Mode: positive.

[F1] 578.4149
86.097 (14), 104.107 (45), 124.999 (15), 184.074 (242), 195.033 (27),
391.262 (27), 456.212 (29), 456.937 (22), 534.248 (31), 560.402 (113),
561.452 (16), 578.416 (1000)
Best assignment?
[M+H]+ of LPC 22:1, C30H60NO7P (rule-based lipid annotation). Double-bond position and branching are not determined. RT = 3.4 min.
Fragment ions: 86.097 C5H12N+; 104.107 C5H14NO+; 184.074 C5H15NO4P+; 391.262 C20H40O5P+; 578.416 C30H61NO7P+ precursor

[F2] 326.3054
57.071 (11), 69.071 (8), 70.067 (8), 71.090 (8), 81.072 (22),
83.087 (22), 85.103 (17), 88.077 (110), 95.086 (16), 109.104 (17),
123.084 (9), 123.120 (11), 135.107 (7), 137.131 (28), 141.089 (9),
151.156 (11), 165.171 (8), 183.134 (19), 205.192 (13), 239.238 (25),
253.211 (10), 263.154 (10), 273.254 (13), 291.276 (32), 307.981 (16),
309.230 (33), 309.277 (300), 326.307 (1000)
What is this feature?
The ion is C20H40NO2+. Confidence 0.99. RT = 3.1 min.
Fragment ions: 83.087 C6H11+; 95.086 C7H11+; 239.238 C16H31O+ (loss of C4H9NO); 309.277 C20H37O2+ (loss of NH3); 326.307 C20H40NO2+ precursor

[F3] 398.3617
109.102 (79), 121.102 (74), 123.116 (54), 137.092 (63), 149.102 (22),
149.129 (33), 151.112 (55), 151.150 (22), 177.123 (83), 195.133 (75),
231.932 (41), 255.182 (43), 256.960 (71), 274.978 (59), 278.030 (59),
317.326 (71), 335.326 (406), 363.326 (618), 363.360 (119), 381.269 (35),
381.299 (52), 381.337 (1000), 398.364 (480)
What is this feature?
The ion is C24H48NO3+. Confidence 0.99. RT = 3.1 min.
Fragment ions: 109.102 C8H13+; 121.102 C9H13+; 123.116 C9H15+; 151.112 C10H15O+; 363.326 C24H43O2+ (loss of H2O + NH3); 381.337 C24H45O3+ (loss of NH3); 398.364 C24H48NO3+ precursor

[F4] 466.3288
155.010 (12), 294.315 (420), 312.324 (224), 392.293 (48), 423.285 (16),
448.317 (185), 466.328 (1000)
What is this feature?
C23H49NO6P+; most likely C23H48NO6P as [M+H]+. No structure assigned. Class: Glycerophospholipids. Confidence 0.98. RT = 2.9 min.
Fragment ions: 294.315 C20H40N+; 312.324 C20H42NO+; 392.293 C20H43NO4P+ (loss of C3H6O2); 448.317 C23H47NO5P+ (loss of H2O); 466.328 C23H49NO6P+ precursor

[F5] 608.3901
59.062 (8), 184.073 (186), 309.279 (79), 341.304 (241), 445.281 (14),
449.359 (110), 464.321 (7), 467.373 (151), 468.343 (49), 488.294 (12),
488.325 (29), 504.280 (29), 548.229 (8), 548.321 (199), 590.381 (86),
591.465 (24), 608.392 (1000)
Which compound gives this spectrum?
The ion is C30H59NO9P+. Class: Glycerophospholipids. Confidence 0.91. RT = 2.9 min.
Fragment ions: 184.073 C5H15NO4P+; 309.279 C20H37O2+; 341.304 C21H41O3+; 467.373 C28H51O5+; 468.343 C23H51NO6P+; 590.381 C30H57NO8P+ (loss of H2O); 608.392 C30H59NO9P+ precursor

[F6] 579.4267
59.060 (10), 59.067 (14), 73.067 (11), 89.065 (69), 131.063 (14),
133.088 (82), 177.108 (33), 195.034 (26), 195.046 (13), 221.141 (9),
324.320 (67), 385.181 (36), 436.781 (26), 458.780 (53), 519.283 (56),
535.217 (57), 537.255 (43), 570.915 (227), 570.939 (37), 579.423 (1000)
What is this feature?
No confident match or formula. RT = 2.8 min

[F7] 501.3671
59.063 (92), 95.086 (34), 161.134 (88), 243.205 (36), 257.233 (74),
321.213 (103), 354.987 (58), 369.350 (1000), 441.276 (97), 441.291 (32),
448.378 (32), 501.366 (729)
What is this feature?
The ion is C30H49N2O4+. This ion alone may not settle the call. Confidence 0.96. RT = 3.1 min.
Fragment ions: 161.134 C12H17+; 501.366 C30H49N2O4+ precursor

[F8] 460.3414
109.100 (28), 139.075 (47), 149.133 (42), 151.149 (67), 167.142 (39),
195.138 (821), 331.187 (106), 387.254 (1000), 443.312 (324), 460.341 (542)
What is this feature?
The ion is C28H46NO4+. Confidence 0.99. RT = 3.0 min.
Fragment ions: 139.075 C8H11O2+; 149.133 C11H17+; 151.149 C11H19+; 195.138 C12H19O2+; 387.254 C24H35O4+ (loss of C4H11N); 460.341 C28H46NO4+ precursor

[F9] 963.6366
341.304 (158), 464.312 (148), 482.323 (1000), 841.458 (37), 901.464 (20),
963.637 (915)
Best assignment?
The ion is C46H97N2O14P2+. Class: Glycerophospholipids. Confidence 0.95. RT = 2.6 min.
Fragment ions: 341.304 C21H41O3+; 963.637 C46H97N2O14P2+ precursor

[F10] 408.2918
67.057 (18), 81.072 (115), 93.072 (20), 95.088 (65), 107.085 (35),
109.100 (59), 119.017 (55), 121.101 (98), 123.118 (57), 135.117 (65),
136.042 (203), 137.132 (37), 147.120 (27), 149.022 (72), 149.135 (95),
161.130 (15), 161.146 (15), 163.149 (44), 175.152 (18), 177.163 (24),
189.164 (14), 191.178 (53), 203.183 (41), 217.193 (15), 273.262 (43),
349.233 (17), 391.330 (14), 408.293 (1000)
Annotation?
C24H42NO2S+; most likely C24H41NO2S as [M+H]+. No structure assigned. Class: Prenol lipids. Confidence 0.94. RT = 3.5 min.
Fragment ions: 107.085 C8H11+; 119.017 C4H7O2S+; 121.101 C9H13+; 123.118 C9H15+; 135.117 C10H15+; 136.042 C4H10NO2S+; 137.132 C10H17+; 147.120 C8H19S+; 163.149 C12H19+; 175.152 C10H23S+; 189.164 C14H21+; 203.183 C12H27S+; 273.262 C17H37S+; 408.293 C24H42NO2S+ precursor
Possible structures for C24H41NO2S [M+H]+ (probability): COC(=O)C(N)CSCC=C(C)CCC=C(C)CCC=C(C)CCC=C(C)C: 33%; COC(=O)C(CS)NCC=C(C)CCC=C(C)CCC=C(C)CCC=C(C)C: 5%; COC(=O)C(N)CSC(C=C(C)CCC=C(C)C)CC=C(C)CCC=C(C)C: 3%; something else: 59%

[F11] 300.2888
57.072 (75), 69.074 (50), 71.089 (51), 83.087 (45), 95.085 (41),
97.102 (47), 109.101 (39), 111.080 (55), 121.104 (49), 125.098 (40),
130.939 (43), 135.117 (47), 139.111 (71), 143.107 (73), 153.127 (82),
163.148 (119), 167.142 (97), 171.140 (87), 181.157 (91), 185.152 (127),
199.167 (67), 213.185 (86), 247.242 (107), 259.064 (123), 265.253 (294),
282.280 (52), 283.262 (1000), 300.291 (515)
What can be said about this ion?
The ion is C18H38NO2+. Confidence 1.00. RT = 2.6 min.
Fragment ions: 95.085 C7H11+; 97.102 C7H13+; 111.080 C7H11O+; 135.117 C10H15+; 139.111 C9H15O+; 143.107 C8H15O2+; 153.127 C10H17O+; 163.148 C12H19+; 213.185 C13H25O2+ (loss of C5H13N); 247.242 C18H31+ (loss of 2 H2O + NH3); 265.253 C18H33O+ (loss of H2O + NH3); 282.280 C18H36NO+ (loss of H2O); 283.262 C18H35O2+ (loss of NH3); 300.291 C18H38NO2+ precursor

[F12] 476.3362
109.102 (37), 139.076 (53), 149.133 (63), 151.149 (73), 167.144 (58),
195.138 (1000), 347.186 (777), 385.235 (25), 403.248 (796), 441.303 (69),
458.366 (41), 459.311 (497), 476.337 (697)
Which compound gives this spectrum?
C28H46NO5+; most likely C28H42O5 as [M+NH4]+. No structure assigned. Confidence 0.82. RT = 2.5 min.
Fragment ions: 139.076 C8H11O2+; 149.133 C11H17+; 151.149 C11H19+; 167.144 C11H19O+; 195.138 C12H19O2+; 347.186 C20H27O5+; 403.248 C24H35O5+ (loss of C4H11N); 441.303 C28H41O4+ (loss of H2O + NH3); 459.311 C28H43O5+ (loss of NH3); 476.337 C28H46NO5+ precursor

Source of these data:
Organism: Mus musculus
Sample metadata: health: diabetic; method: positive ion mode; material: Kidney; genotype: db/db diabetic
Title: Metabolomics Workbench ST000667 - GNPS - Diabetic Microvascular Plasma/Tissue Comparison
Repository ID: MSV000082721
